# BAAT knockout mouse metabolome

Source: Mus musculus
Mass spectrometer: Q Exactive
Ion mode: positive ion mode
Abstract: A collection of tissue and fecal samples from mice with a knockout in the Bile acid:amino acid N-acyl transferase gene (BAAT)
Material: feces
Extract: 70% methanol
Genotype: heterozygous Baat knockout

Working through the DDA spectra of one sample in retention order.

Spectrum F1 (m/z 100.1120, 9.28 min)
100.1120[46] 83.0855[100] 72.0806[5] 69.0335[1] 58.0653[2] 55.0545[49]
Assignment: Ion formula C6H14N+; adduct and structure open. (p = 1.00).
Assigned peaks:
- 55.0545: C4H7+
- 72.0806: C4H10N+
- 83.0855: C6H11+
- 100.1120: precursor

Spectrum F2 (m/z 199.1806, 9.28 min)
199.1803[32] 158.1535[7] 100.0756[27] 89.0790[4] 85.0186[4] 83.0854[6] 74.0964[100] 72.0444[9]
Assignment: Ion C11H23N2O+, likely [M+H]+ of C11H22N2O; structure open. (p = 0.95).
Assigned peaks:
- 72.0444: C3H6NO+
- 74.0964: C4H12N+
- 83.0854: C6H11+
- 100.0756: C5H10NO+
- 158.1535: C9H20NO+
- 199.1803: precursor
Candidates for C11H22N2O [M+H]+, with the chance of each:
- 20% 3-cyclohexyl-1,1-diethylurea, CCN(CC)C(=O)NC1CCCCC1
- 80% something else

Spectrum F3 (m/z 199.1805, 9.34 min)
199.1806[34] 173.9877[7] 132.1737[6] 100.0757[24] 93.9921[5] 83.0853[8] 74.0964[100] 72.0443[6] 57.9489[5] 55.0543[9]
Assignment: Ion C11H23N2O+, likely [M+H]+ of C11H22N2O; structure open. (p = 0.95).
Assigned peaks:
- 55.0543: C4H7+
- 72.0443: C3H6NO+
- 74.0964: C4H12N+
- 83.0853: C6H11+
- 100.0757: C5H10NO+
- 199.1806: precursor
Candidates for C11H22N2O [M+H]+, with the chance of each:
- 20% 3-cyclohexyl-1,1-diethylurea, CCN(CC)C(=O)NC1CCCCC1
- 80% something else

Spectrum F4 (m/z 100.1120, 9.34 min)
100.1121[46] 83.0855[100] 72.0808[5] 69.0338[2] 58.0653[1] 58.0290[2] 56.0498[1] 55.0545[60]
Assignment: Ion formula C6H14N+; adduct and structure open. Class: Organonitrogen compounds. (p = 1.00).
Assigned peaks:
- 55.0545: C4H7+
- 72.0808: C4H10N+
- 83.0855: C6H11+
- 100.1121: precursor

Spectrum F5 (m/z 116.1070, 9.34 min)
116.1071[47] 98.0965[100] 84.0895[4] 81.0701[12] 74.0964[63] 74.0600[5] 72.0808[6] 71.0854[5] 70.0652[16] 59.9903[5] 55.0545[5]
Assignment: Ion formula C6H14NO+; adduct and structure open. (p = 1.00).
Assigned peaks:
- 55.0545: C4H7+
- 70.0652: C4H8N+
- 71.0854: C5H11+
- 72.0808: C4H10N+
- 74.0600: C3H8NO+
- 74.0964: C4H12N+
- 81.0701: C6H9+
- 98.0965: C6H12N+
- 116.1071: precursor

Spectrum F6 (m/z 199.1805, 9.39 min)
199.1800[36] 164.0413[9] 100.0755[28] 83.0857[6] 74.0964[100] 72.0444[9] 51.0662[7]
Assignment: Ion C11H23N2O+, likely [M+H]+ of C11H22N2O; structure open. (p = 0.95).
Assigned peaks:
- 72.0444: C3H6NO+
- 74.0964: C4H12N+
- 83.0857: C6H11+
- 100.0755: C5H10NO+
- 199.1800: precursor
Candidates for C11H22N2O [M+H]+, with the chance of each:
- 20% 3-cyclohexyl-1,1-diethylurea, CCN(CC)C(=O)NC1CCCCC1
- 80% something else

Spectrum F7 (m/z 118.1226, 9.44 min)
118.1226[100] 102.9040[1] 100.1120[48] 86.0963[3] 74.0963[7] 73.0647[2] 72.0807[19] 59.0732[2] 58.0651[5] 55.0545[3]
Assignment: C6H15NO, seen as [M+H]+; assigned to N,N-Diethylethanolamine, CCN(CC)CCO. (p = 0.96).
Assigned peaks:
- 55.0545: C4H7+
- 58.0651: C3H8N+
- 72.0807: C4H10N+
- 73.0647: C4H9O+
- 74.0963: C4H12N+
- 86.0963: C5H12N+
- 100.1120: C6H14N+
- 118.1226: precursor
Candidates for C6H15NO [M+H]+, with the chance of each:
- 96% N,N-Diethylethanolamine, CCN(CC)CCO
- 4% something else

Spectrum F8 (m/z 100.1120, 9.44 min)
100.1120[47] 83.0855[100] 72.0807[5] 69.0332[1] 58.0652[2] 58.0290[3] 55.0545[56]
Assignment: Ion formula C6H14N+; adduct and structure open. (p = 1.00).
Assigned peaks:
- 55.0545: C4H7+
- 72.0807: C4H10N+
- 83.0855: C6H11+
- 100.1120: precursor

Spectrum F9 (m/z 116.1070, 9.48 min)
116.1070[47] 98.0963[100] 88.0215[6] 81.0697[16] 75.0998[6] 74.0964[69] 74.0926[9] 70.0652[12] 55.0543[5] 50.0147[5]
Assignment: Ion formula C6H14NO+; adduct and structure open. (p = 1.00).
Assigned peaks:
- 55.0543: C4H7+
- 70.0652: C4H8N+
- 74.0964: C4H12N+
- 81.0697: C6H9+
- 98.0963: C6H12N+
- 116.1070: precursor

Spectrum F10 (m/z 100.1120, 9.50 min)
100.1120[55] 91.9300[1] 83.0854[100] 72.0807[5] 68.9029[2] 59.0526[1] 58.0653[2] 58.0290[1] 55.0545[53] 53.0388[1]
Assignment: Ion formula C6H14N+; adduct and structure open. Class: Organonitrogen compounds. (p = 1.00).
Assigned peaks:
- 55.0545: C4H7+
- 72.0807: C4H10N+
- 83.0854: C6H11+
- 100.1120: precursor

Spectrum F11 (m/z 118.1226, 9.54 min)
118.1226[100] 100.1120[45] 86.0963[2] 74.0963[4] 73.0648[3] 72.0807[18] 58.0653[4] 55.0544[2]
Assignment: C6H15NO, seen as [M+H]+; assigned to N,N-Diethylethanolamine, CCN(CC)CCO. (p = 0.96).
Assigned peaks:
- 55.0544: C4H7+
- 58.0653: C3H8N+
- 72.0807: C4H10N+
- 73.0648: C4H9O+
- 74.0963: C4H12N+
- 86.0963: C5H12N+
- 100.1120: C6H14N+
- 118.1226: precursor
Candidates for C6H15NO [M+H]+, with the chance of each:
- 96% N,N-Diethylethanolamine, CCN(CC)CCO
- 4% something else

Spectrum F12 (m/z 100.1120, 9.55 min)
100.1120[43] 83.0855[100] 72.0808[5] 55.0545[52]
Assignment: Ion formula C6H14N+; adduct and structure open. Class: Organonitrogen compounds. (p = 1.00).
Assigned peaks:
- 55.0545: C4H7+
- 72.0808: C4H10N+
- 83.0855: C6H11+
- 100.1120: precursor

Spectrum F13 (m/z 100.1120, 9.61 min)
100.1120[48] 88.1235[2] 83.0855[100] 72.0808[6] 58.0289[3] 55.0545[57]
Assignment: Ion formula C6H14N+; adduct and structure open. (p = 1.00).
Assigned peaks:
- 55.0545: C4H7+
- 72.0808: C4H10N+
- 83.0855: C6H11+
- 100.1120: precursor

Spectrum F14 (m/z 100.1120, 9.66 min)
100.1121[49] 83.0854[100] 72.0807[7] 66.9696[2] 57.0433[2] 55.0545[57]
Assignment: Ion formula C6H14N+; adduct and structure open. (p = 1.00).
Assigned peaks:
- 55.0545: C4H7+
- 72.0807: C4H10N+
- 83.0854: C6H11+
- 100.1121: precursor

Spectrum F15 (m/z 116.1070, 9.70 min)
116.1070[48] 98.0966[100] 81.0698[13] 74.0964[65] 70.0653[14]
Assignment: Ion formula C6H14NO+; adduct and structure open. (p = 1.00).
Assigned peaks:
- 70.0653: C4H8N+
- 74.0964: C4H12N+
- 81.0698: C6H9+
- 98.0966: C6H12N+
- 116.1070: precursor

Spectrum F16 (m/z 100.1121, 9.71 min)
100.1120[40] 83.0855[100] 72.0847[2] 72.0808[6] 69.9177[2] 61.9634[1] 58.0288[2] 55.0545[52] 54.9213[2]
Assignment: Ion formula C6H14N+; adduct and structure open. (p = 1.00).
Assigned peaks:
- 55.0545: C4H7+
- 72.0808: C4H10N+
- 83.0855: C6H11+
- 100.1120: precursor

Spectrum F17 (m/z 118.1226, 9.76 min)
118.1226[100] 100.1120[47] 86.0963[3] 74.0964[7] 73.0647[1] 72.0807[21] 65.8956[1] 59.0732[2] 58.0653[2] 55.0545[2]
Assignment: C6H15NO, seen as [M+H]+; assigned to N,N-Diethylethanolamine, CCN(CC)CCO. Class: Organonitrogen compounds. (p = 0.97).
Assigned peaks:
- 58.0653: C3H8N+
- 72.0807: C4H10N+
- 74.0964: C4H12N+
- 86.0963: C5H12N+
- 100.1120: C6H14N+
- 118.1226: precursor
Candidates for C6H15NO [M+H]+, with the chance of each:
- 97% N,N-Diethylethanolamine, CCN(CC)CCO
- 3% something else

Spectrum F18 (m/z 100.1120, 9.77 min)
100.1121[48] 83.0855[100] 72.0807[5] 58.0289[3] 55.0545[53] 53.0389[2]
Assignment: Ion formula C6H14N+; adduct and structure open. (p = 1.00).
Assigned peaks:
- 55.0545: C4H7+
- 72.0807: C4H10N+
- 83.0855: C6H11+
- 100.1121: precursor
